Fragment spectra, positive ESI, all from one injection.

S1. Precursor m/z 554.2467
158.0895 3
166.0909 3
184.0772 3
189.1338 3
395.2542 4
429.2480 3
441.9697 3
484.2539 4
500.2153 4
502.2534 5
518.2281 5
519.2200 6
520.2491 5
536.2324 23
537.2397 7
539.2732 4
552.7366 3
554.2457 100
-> Formula only (level 4): C27H33FN7O3P, [M+H]+. Retention 288 s.

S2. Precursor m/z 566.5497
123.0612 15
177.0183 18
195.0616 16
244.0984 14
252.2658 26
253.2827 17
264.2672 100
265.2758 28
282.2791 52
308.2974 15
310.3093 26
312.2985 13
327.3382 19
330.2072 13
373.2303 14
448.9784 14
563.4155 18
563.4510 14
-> [M+H]+ of Cer 18:1;O2/18:0, C36H71NO3 (rule-based lipid annotation). Retention 684 s.
Peaks:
310.3093 C20H40NO+
282.2791 C18H36NO+
264.2672 C18H34N+

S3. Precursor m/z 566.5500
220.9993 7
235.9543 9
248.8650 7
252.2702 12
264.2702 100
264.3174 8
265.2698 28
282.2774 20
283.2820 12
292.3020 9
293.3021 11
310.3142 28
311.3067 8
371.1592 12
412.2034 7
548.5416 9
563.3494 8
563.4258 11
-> Lipid: Cer 18:1;O2/18:0 (C36H71NO3, [M+H]+). Retention 685 s.
Peaks:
548.5416 C36H70NO2+
282.2774 C18H36NO+
264.2702 C18H34N+

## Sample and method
Organism: Mus musculus
Acquired on: maXis
Run details: health: healthy; sex: female; method: extraction ethanol-water (9:1); C18 positive ESI; genotype: germ free; extract: ethanol-water (9:1)
Study: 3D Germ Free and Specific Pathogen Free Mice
